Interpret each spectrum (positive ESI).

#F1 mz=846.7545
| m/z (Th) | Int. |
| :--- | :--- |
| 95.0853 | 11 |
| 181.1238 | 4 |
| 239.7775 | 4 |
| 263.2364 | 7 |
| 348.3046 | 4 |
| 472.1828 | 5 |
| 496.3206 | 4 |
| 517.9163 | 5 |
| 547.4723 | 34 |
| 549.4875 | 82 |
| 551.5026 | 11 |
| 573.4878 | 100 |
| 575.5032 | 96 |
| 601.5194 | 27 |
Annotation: Lipid: TG 50:3 (C53H96O6, [M+NH4]+). tR 1044 s.
Annotated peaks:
95.0853 = C7H11+
263.2364 = C18H31O+
547.4723 = C35H63O4+
549.4875 = C35H65O4+
551.5026 = C35H67O4+
573.4878 = C37H65O4+
575.5032 = C37H67O4+
601.5194 = C39H69O4+

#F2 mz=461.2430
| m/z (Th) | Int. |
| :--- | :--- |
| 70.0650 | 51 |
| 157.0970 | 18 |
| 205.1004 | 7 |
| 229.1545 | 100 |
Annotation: Composition C20H37N4O6S+; not identified further. Class: Carboxylic acids and derivatives. Confidence 1.00. tR 1046 s.
Annotated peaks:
70.0650 = C4H8N+
157.0970 = C7H13N2O2+
229.1545 = C11H21N2O3+

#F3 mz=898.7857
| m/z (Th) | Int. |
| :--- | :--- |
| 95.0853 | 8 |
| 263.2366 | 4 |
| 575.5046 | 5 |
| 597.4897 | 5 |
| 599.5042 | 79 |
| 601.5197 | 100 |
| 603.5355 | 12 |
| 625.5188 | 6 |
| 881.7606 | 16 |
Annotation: [M+NH4]+ of TG 54:5, C57H100O6 (rule-based lipid annotation). tR 1047 s.
Annotated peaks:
95.0853 = C7H11+
263.2366 = C18H31O+
599.5042 = C39H67O4+
601.5197 = C39H69O4+
603.5355 = C39H71O4+
625.5188 = C41H69O4+
881.7606 = C57H101O6+ loss of NH3

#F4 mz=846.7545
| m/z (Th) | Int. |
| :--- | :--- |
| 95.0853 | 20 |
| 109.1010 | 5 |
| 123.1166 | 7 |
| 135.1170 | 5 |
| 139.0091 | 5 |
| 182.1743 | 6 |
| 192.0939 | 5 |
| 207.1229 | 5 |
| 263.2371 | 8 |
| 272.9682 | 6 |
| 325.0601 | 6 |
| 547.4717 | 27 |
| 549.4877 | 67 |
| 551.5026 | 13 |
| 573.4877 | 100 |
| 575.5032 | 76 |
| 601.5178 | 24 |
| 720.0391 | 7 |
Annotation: Lipid: TG 50:3 (C53H96O6, [M+NH4]+). tR 1047 s.
Annotated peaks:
95.0853 = C7H11+
109.1010 = C8H13+
123.1166 = C9H15+
135.1170 = C10H15+
207.1229 = C9H19O5+
263.2371 = C18H31O+
547.4717 = C35H63O4+
549.4877 = C35H65O4+
551.5026 = C35H67O4+
573.4877 = C37H65O4+
575.5032 = C37H67O4+
601.5178 = C39H69O4+

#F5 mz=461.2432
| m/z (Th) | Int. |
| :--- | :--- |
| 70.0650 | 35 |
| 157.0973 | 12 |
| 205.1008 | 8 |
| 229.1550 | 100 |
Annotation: Likely formula C20H36N4O6S ([M+H]+, ion C20H37N4O6S+). Confidence 0.99. tR 1049 s.
Annotated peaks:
70.0650 = C4H8N+
157.0973 = C7H13N2O2+
229.1550 = C11H21N2O3+
Ranked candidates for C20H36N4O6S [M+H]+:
CSCCC(NC(=O)C(N)C(C)O)C(=O)N1CCCC1C(=O)NC(CC(C)C)C(=O)O (in silico), p=6%
CCC(C)C(NC(=O)C1CCCN1C(=O)C(CCSC)NC(=O)C(N)C(C)O)C(=O)O (in silico), p=5%
something else, p=89%

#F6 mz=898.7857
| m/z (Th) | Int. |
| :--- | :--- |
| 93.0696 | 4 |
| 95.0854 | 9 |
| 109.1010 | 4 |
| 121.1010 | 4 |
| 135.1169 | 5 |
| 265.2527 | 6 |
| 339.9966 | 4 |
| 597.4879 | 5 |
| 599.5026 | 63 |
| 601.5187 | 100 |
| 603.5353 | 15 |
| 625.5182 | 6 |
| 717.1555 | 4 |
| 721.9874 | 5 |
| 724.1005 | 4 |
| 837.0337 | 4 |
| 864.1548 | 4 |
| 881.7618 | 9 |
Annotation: Lipid: TG 54:5 (C57H100O6, [M+NH4]+). tR 1051 s.
Annotated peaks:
93.0696 = C7H9+
95.0854 = C7H11+
109.1010 = C8H13+
121.1010 = C9H13+
135.1169 = C10H15+
265.2527 = C18H33O+
597.4879 = C39H65O4+
599.5026 = C39H67O4+
601.5187 = C39H69O4+
603.5353 = C39H71O4+
625.5182 = C41H69O4+

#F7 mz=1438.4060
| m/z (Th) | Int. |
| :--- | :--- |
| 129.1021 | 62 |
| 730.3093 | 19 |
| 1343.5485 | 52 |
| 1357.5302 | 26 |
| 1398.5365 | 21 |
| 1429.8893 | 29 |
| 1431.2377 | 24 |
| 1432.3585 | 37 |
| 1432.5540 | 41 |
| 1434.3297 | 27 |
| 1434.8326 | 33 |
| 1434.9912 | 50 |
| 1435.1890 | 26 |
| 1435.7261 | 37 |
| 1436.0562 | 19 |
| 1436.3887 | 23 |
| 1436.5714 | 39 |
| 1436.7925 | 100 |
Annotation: No annotation. tR 1059 s.

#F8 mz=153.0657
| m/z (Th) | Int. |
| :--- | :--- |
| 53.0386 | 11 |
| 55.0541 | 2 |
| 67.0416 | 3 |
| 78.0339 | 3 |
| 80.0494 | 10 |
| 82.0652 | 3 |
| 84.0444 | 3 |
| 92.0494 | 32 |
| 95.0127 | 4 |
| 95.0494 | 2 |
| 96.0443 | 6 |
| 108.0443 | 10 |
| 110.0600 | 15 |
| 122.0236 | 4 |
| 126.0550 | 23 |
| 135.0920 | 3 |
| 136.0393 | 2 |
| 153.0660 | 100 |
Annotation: N1-Methyl-2-pyridone-5-carboxamide, Cn1cc(C(N)=O)ccc1=O or a close isomer (C7H8N2O2, [M+H]+). Class: Pyridines and derivatives. Confidence 0.97. tR 1069 s.
Annotated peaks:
53.0386 = C4H5+
55.0541 = C4H7+ loss of C3H2N2O2
78.0339 = C5H4N+ loss of C2H5NO2
80.0494 = C5H6N+ loss of C2H3NO2
82.0652 = C5H8N+ loss of C2HNO2
84.0444 = C4H6NO+ loss of C3H3NO
92.0494 = C6H6N+ loss of CH3NO2
95.0127 = C5H3O2+ loss of C2H6N2
95.0494 = C6H7O+ loss of CH2N2O
96.0443 = C5H6NO+ loss of C2H3NO
108.0443 = C6H6NO+ loss of CH3NO
110.0600 = C6H8NO+ loss of HNCO
122.0236 = C6H4NO2+ loss of CH5N
126.0550 = C6H8NO2+ loss of HCN
136.0393 = C7H6NO2+ loss of NH3
153.0660 = C7H9N2O2+ (precursor)
Ranked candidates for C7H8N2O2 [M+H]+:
N1-Methyl-2-pyridone-5-carboxamide, Cn1cc(C(N)=O)ccc1=O, p=48%
something else, p=52%

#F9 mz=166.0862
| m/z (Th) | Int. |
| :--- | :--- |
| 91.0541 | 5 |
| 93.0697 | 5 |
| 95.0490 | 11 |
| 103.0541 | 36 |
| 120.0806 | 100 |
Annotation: Phenylalanine, C9H11NO2, [M+H]+, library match (level 2). SMILES C(=O)(O)C(N)Cc1ccccc1. Belongs to Organic acids and derivatives > Carboxylic acids and derivatives. tR 1070 s.
Annotated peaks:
91.0541 = C7H7+ benzyl/tropylium
93.0697 = C7H9+ loss of C2H3NO2
95.0490 = C6H7O+ loss of C3H5NO
103.0541 = C8H7+ loss of CH5NO2
120.0806 = C8H10N+ phenylalanine immonium

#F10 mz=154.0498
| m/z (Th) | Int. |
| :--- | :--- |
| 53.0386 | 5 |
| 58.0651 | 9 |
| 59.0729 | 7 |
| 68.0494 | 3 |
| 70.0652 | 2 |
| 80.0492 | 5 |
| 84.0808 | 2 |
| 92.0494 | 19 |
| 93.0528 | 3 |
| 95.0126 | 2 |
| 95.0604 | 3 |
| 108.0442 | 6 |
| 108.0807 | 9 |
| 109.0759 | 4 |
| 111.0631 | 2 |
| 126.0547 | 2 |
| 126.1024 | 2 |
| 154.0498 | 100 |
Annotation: Likely formula C7H7NO3 ([M+H]+, ion C7H8NO3+). Confidence 0.94. tR 1072 s.
Annotated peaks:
53.0386 = C4H5+
68.0494 = C4H6N+ loss of C3H2O3
70.0652 = C4H8N+ loss of C3O3
80.0492 = C5H6N+ loss of C2H2O3
92.0494 = C6H6N+ loss of CH2O3
95.0126 = C5H3O2+ loss of C2H5NO
108.0442 = C6H6NO+ loss of CH2O2
126.0547 = C6H8NO2+ loss of CO
154.0498 = C7H8NO3+ (precursor)

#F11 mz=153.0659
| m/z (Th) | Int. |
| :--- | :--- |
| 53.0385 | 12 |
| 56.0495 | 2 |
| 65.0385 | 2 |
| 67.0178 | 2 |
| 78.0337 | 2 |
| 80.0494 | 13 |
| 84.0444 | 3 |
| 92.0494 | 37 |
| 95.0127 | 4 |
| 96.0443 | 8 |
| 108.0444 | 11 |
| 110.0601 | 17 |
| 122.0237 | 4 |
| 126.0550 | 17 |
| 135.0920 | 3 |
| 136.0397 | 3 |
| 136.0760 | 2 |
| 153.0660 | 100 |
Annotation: N1-Methyl-2-pyridone-5-carboxamide, Cn1cc(C(N)=O)ccc1=O or a close isomer (C7H8N2O2, [M+H]+). Confidence 0.96. tR 1073 s.
Annotated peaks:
53.0385 = C4H5+
56.0495 = C3H6N+ loss of C4H3NO2
65.0385 = C5H5+ loss of C2H4N2O2
67.0178 = C4H3O+ loss of C3H6N2O
78.0337 = C5H4N+ loss of C2H5NO2
80.0494 = C5H6N+ loss of C2H3NO2
84.0444 = C4H6NO+ loss of C3H3NO
92.0494 = C6H6N+ loss of CH3NO2
95.0127 = C5H3O2+ loss of C2H6N2
96.0443 = C5H6NO+ loss of C2H3NO
108.0444 = C6H6NO+ loss of CH3NO
110.0601 = C6H8NO+ loss of HNCO
122.0237 = C6H4NO2+ loss of CH5N
126.0550 = C6H8NO2+ loss of HCN
136.0397 = C7H6NO2+ loss of NH3
153.0660 = C7H9N2O2+ (precursor)
Ranked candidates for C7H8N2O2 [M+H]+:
N1-Methyl-2-pyridone-5-carboxamide, Cn1cc(C(N)=O)ccc1=O, p=48%
something else, p=52%

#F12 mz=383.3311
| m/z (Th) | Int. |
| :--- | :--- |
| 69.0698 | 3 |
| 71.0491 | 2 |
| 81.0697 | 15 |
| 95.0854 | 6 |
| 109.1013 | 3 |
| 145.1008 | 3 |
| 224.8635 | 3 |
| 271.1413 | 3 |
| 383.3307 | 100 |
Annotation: Composition C27H43O+; not identified further. Class: Steroids and steroid derivatives. Confidence 0.94. tR 1075 s.
Annotated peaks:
69.0698 = C5H9+
71.0491 = C4H7O+
81.0697 = C6H9+
95.0854 = C7H11+
109.1013 = C8H13+
145.1008 = C11H13+
383.3307 = C27H43O+ (precursor)
Ranked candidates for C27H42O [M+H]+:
CC(C)C(=O)CCC(C)C1CCC2C3CC=C4C=CCCC4(C)C3CCC12C, p=30%
3,5-cholestadien-7-one, CC(C)CCCC(C)C1CCC2C3C(=O)C=C4C=CCCC4(C)C3CCC12C, p=20%
CC(C=CC1CC1C)C1CCC2C3CCC4=CC(O)CCC4(C)C3CCC12C, p=8%
CC(C)CCCC(C)C1CCC2C3C(C=O)=C4C=CCCC4(C)C3CCC12C, p=6%
something else, p=36%

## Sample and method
Instrument: Orbitrap Fusion Lumos
Preparation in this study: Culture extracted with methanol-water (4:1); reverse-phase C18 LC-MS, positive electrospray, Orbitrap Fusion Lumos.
Material: culture
Method: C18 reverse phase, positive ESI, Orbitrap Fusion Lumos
Extract: methanol-water (4:1)
Treatment: cholic acid and deoxycholic acid without GR-7
Run type: medium control
Data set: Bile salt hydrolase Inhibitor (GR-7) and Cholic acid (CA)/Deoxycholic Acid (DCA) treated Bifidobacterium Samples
Keywords: Bifidobacterium, Bile Acids, GR-7
